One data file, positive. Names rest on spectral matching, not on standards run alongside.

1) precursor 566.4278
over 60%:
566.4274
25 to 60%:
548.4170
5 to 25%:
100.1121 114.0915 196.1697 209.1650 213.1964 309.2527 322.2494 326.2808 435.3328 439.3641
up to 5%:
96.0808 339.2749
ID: C30H56N5O5+; most likely C30H55N5O5 as [M+H]+. No structure assigned. Confidence 0.95. RT = 302 s.
Peak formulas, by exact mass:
  566.4274 C30H56N5O5+ precursor
  548.4170 C30H54N5O4+ (H2O lost)
  439.3641 C24H47N4O3+
  435.3328 C24H43N4O3+
  339.2749 C18H35N4O2+
  326.2808 C18H36N3O2+
  322.2494 C18H32N3O2+
  213.1964 C12H25N2O+
  209.1650 C12H21N2O+
  196.1697 C12H22NO+
  114.0915 C6H12NO+
  100.1121 C6H14N+
  96.0808 C6H10N+

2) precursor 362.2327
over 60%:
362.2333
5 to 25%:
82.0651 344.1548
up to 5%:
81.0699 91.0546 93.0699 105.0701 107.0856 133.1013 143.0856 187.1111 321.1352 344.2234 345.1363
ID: Ion formula C21H32NO4+; adduct and structure open. Confidence 1.00. RT = 294 s.
Peak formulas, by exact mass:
  362.2333 C21H32NO4+ precursor
  187.1111 C13H15O+
  143.0856 C11H11+
  133.1013 C10H13+
  107.0856 C8H11+
  105.0701 C8H9+
  93.0699 C7H9+
  91.0546 C7H7+
  82.0651 C5H8N+
  81.0699 C6H9+

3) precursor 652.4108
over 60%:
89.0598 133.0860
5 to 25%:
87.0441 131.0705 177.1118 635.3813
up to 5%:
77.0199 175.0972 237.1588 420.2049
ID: Level 3: C28H58O15 | [M+NH4]+ | HO-PEG14-OH or isomer | OCCOCCOCCOCCOCCOCCOCCOCCOCCOCCOCCOCCOCCOCCO. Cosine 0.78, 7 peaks. RT = 287 s.
Peak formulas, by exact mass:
  177.1118 C8H17O4+
  175.0972 C8H15O4+
  133.0860 C6H13O3+
  131.0705 C6H11O3+
  89.0598 C4H9O2+
  87.0441 C4H7O2+

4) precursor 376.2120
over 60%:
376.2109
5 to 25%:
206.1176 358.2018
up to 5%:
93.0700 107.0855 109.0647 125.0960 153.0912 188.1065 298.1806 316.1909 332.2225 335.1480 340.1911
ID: Ion formula C21H30NO5+; adduct and structure open. Confidence 1.00. RT = 301 s.
Peak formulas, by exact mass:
  376.2109 C21H30NO5+ precursor
  358.2018 C21H28NO4+ (H2O lost)
  340.1911 C21H26NO3+ (2 H2O lost)
  332.2225 C20H30NO3+ (CO2 lost)
  316.1909 C19H26NO3+ (C2H4O2 lost)
  298.1806 C19H24NO2+ (C2H6O3 lost)
  206.1176 C12H16NO2+
  188.1065 C12H14NO+
  153.0912 C9H13O2+
  125.0960 C8H13O+
  109.0647 C7H9O+
  107.0855 C8H11+
  93.0700 C7H9+

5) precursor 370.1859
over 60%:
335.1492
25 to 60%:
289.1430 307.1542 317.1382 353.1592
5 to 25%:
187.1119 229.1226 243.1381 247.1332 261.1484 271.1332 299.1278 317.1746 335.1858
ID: C18H28NO7+; most likely C18H24O7 as [M+NH4]+. No structure assigned. Confidence 0.96. RT = 313 s.
Peak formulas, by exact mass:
  353.1592 C18H25O7+ (NH3 lost)
  335.1492 C18H23O6+ (H2O + NH3 lost)
  317.1382 C18H21O5+ (2 H2O + NH3 lost)
  307.1542 C17H23O5+ (CH5NO2 lost)
  299.1278 C18H19O4+ (H9NO3 lost)
  289.1430 C17H21O4+ (CH7NO3 lost)
  271.1332 C17H19O3+ (CH9NO4 lost)
  261.1484 C16H21O3+
  247.1332 C15H19O3+
  243.1381 C16H19O2+
  229.1226 C15H17O2+
  187.1119 C13H15O+

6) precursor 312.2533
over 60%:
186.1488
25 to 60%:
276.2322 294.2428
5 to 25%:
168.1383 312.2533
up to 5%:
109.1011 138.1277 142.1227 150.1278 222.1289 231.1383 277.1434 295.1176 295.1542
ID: C18H34NO3+; most likely C18H33NO3 as [M+H]+. No structure assigned. Confidence 0.87. RT = 304 s.
Peak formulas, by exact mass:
  312.2533 C18H34NO3+ precursor
  294.2428 C18H32NO2+ (H2O lost)
  276.2322 C18H30NO+ (2 H2O lost)
  186.1488 C10H20NO2+
  168.1383 C10H18NO+

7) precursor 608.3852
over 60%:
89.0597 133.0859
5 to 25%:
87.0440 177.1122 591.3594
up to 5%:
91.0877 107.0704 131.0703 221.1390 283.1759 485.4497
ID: C26H54O14, [M+NH4]+: HO-PEG13-OH or an isomer (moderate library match). OCCOCCOCCOCCOCCOCCOCCOCCOCCOCCOCCOCCOCCO. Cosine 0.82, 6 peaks. RT = 279 s.
Peak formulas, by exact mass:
  221.1390 C10H21O5+
  177.1122 C8H17O4+
  133.0859 C6H13O3+
  89.0597 C4H9O2+
  87.0440 C4H7O2+

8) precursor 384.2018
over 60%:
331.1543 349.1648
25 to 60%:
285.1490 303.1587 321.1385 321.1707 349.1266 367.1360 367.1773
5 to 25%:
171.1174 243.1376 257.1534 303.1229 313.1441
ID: C19H30NO7+; most likely C19H26O7 as [M+NH4]+. No structure assigned. Confidence 0.95. RT = 300 s.
Peak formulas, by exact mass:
  349.1648 C19H25O6+ (H2O + NH3 lost)
  331.1543 C19H23O5+ (2 H2O + NH3 lost)
  321.1707 C18H25O5+ (CH5NO2 lost)
  313.1441 C19H21O4+ (H9NO3 lost)
  303.1587 C18H23O4+ (CH7NO3 lost)
  303.1229 C17H19O5+ (C2H11NO2 lost)
  285.1490 C18H21O3+ (CH9NO4 lost)
  257.1534 C17H21O2+
  243.1376 C16H19O2+
  171.1174 C13H15+

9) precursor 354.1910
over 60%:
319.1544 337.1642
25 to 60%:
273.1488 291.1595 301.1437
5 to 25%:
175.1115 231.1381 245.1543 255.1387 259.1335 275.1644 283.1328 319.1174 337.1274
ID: C18H28NO6+; most likely C18H24O6 as [M+NH4]+. No structure assigned. Confidence 0.97. RT = 325 s.
Peak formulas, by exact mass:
  337.1642 C18H25O6+ (NH3 lost)
  319.1544 C18H23O5+ (H2O + NH3 lost)
  301.1437 C18H21O4+ (2 H2O + NH3 lost)
  291.1595 C17H23O4+ (CH5NO2 lost)
  283.1328 C18H19O3+ (H9NO3 lost)
  275.1644 C17H23O3+ (CH5NO3 lost)
  273.1488 C17H21O3+ (CH7NO3 lost)
  259.1335 C16H19O3+ (C2H9NO3 lost)
  255.1387 C17H19O2+ (CH9NO4 lost)
  245.1543 C16H21O2+
  231.1381 C15H19O2+
  175.1115 C12H15O+

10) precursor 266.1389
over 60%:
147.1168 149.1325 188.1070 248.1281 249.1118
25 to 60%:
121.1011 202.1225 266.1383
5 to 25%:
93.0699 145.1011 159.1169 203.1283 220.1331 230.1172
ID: Ion formula C14H20NO4+; adduct and structure open. Confidence 0.99. RT = 303 s.
Peak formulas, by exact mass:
  266.1383 C14H20NO4+ precursor
  249.1118 C14H17O4+ (NH3 lost)
  248.1281 C14H18NO3+ (H2O lost)
  230.1172 C14H16NO2+ (2 H2O lost)
  220.1331 C13H18NO2+ (CH2O2 lost)
  202.1225 C13H16NO+ (CH2O2 + H2O lost)
  188.1070 C12H14NO+ (C2H6O3 lost)
  159.1169 C12H15+
  149.1325 C11H17+
  147.1168 C11H15+
  145.1011 C11H13+
  121.1011 C9H13+
  93.0699 C7H9+

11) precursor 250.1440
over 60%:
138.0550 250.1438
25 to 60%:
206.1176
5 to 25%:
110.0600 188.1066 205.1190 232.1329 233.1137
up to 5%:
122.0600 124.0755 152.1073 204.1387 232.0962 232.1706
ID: Ion formula C14H20NO3+; adduct and structure open. Confidence 0.99. RT = 291 s.
Peak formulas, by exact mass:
  250.1438 C14H20NO3+ precursor
  232.1329 C14H18NO2+ (H2O lost)
  206.1176 C12H16NO2+ (C2H4O lost)
  204.1387 C13H18NO+ (CH2O2 lost)
  188.1066 C12H14NO+ (C2H6O2 lost)
  138.0550 C7H8NO2+
  110.0600 C6H8NO+

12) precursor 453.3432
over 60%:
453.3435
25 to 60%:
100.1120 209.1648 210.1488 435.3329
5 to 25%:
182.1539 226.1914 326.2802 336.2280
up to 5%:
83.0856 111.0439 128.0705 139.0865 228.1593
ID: Ion formula C24H45N4O4+; adduct and structure open. Likely class: Lactams. Confidence 1.00. RT = 283 s.
Peak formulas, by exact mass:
  453.3435 C24H45N4O4+ precursor
  435.3329 C24H43N4O3+ (H2O lost)
  336.2280 C18H30N3O3+
  326.2802 C18H36N3O2+
  228.1593 C12H22NO3+
  226.1914 C12H24N3O+
  210.1488 C12H20NO2+
  209.1648 C12H21N2O+
  182.1539 C11H20NO+
  139.0865 C7H11N2O+
  128.0705 C6H10NO2+
  111.0439 C6H7O2+
  100.1120 C6H14N+
  83.0856 C6H11+

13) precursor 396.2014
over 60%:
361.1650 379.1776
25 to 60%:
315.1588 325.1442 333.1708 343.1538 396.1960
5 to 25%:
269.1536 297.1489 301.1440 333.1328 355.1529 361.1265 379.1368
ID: C20H30NO7+; most likely C20H26O7 as [M+NH4]+. No structure assigned. Confidence 0.95. RT = 326 s.
Peak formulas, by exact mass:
  361.1650 C20H25O6+ (H2O + NH3 lost)
  343.1538 C20H23O5+ (2 H2O + NH3 lost)
  333.1708 C19H25O5+ (CH5NO2 lost)
  333.1328 C18H21O6+ (C2H9NO lost)
  325.1442 C20H21O4+ (H9NO3 lost)
  315.1588 C19H23O4+ (CH7NO3 lost)
  301.1440 C18H21O4+ (C2H9NO3 lost)
  297.1489 C19H21O3+ (CH9NO4 lost)
  269.1536 C18H21O2+

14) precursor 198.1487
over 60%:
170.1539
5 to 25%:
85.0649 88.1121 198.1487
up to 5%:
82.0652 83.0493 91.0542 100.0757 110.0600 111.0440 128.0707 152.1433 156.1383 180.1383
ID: Ion formula C11H20NO2+; adduct and structure open. Confidence 1.00. RT = 286 s.
Peak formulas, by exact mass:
  198.1487 C11H20NO2+ precursor
  170.1539 C10H20NO+ (CO lost)
  152.1433 C10H18N+ (CH2O2 lost)
  91.0542 C7H7+
  88.1121 C5H14N+
  85.0649 C5H9O+

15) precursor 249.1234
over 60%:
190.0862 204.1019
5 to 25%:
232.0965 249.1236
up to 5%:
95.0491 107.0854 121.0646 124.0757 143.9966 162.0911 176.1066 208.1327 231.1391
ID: C13H17N2O3+; most likely C13H16N2O3 as [M+H]+. No structure assigned. Confidence 0.93. RT = 300 s.
Candidates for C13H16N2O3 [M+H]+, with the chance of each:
  2-(5-methoxy-1,3-dimethyl-2-oxoindol-3-yl)acetamide, COc1ccc2c(c1)C(C)(CC(N)=O)C(=O)N2C 30%
  something else 70%
Peak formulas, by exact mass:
  249.1236 C13H17N2O3+ precursor
  232.0965 C13H14NO3+ (NH3 lost)
  204.1019 C12H14NO2+ (CH3NO lost)
  190.0862 C11H12NO2+ (C2H5NO lost)

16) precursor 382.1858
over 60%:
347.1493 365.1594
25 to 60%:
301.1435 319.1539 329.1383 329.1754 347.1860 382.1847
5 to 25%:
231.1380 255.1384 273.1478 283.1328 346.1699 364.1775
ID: Ion formula C19H28NO7+; adduct and structure open. Confidence 0.99. RT = 312 s.
Peak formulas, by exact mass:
  382.1847 C19H28NO7+ precursor
  365.1594 C19H25O7+ (NH3 lost)
  347.1493 C19H23O6+ (H2O + NH3 lost)
  329.1383 C19H21O5+ (2 H2O + NH3 lost)
  319.1539 C18H23O5+ (CH5NO2 lost)
  301.1435 C18H21O4+ (CH7NO3 lost)
  283.1328 C18H19O3+ (CH9NO4 lost)
  273.1478 C17H21O3+
  255.1384 C17H19O2+
  231.1380 C15H19O2+

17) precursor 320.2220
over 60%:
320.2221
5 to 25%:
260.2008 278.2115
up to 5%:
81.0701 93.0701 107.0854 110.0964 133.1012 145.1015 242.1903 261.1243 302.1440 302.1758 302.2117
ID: Ion formula C19H30NO3+; adduct and structure open. Confidence 1.00. RT = 279 s.
Peak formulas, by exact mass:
  320.2221 C19H30NO3+ precursor
  302.2117 C19H28NO2+ (H2O lost)
  278.2115 C17H28NO2+ (C2H2O lost)
  260.2008 C17H26NO+ (C2H4O2 lost)
  242.1903 C17H24N+ (C2H6O3 lost)
  145.1015 C11H13+
  133.1012 C10H13+
  110.0964 C7H12N+
  107.0854 C8H11+
  93.0701 C7H9+
  81.0701 C6H9+

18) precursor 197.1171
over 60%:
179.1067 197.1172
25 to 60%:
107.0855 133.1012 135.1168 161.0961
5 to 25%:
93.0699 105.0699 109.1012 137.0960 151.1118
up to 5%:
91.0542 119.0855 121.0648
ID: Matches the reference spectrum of Loliolide. Formula C11H16O3, ion [M+H]+, structure C1(O)CC(C)(C)C2=CC(=O)OC2(C)C1. RT = 297 s.
Peak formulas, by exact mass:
  197.1172 C11H17O3+ precursor
  179.1067 C11H15O2+ (H2O lost)
  161.0961 C11H13O+ (2 H2O lost)
  151.1118 C10H15O+ (CH2O2 lost)
  137.0960 C9H13O+ (C2H4O2 lost)
  135.1168 C10H15+ (CH2O3 lost)
  133.1012 C10H13+ (CH2O2 + H2O lost)
  121.0648 C8H9O+ (C3H8O2 lost)
  119.0855 C9H11+ (C2H6O3 lost)
  109.1012 C8H13+ (C3H4O3 lost)
  107.0855 C8H11+ (C3H6O3 lost)
  105.0699 C8H9+ (C3H8O3 lost)
  93.0699 C7H9+
  91.0542 C7H7+

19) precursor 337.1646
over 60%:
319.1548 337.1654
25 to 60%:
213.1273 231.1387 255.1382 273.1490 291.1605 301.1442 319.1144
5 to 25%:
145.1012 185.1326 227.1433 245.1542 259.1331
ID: Ion formula C18H25O6+; adduct and structure open. Confidence 1.00. RT = 327 s.
Peak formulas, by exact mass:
  337.1654 C18H25O6+ precursor
  319.1548 C18H23O5+ (H2O lost)
  301.1442 C18H21O4+ (2 H2O lost)
  273.1490 C17H21O3+ (CH2O2 + H2O lost)
  259.1331 C16H19O3+ (C2H6O3 lost)
  255.1382 C17H19O2+ (CH6O4 lost)
  245.1542 C16H21O2+ (C2H4O4 lost)
  231.1387 C15H19O2+
  227.1433 C16H19O+
  213.1273 C15H17O+
  185.1326 C14H17+
  145.1012 C11H13+

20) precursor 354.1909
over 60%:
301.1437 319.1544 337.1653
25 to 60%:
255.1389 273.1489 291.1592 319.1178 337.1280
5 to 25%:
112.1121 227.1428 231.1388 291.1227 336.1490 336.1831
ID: Ion formula C18H28NO6+; adduct and structure open. Confidence 1.00. RT = 304 s.
Peak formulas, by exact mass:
  337.1653 C18H25O6+ (NH3 lost)
  319.1544 C18H23O5+ (H2O + NH3 lost)
  301.1437 C18H21O4+ (2 H2O + NH3 lost)
  291.1592 C17H23O4+ (CH5NO2 lost)
  291.1227 C16H19O5+ (C2H9NO lost)
  273.1489 C17H21O3+ (CH7NO3 lost)
  255.1389 C17H19O2+ (CH9NO4 lost)
  231.1388 C15H19O2+
  227.1428 C16H19O+

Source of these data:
Source given for the study: environmental samples
MS platform: Q Exactive
Method: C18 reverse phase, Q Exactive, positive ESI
Extract: solid phase extraction (PPL), methanol
Material: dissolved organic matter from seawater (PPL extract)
Title: Lab ETNP 2017 and 2018
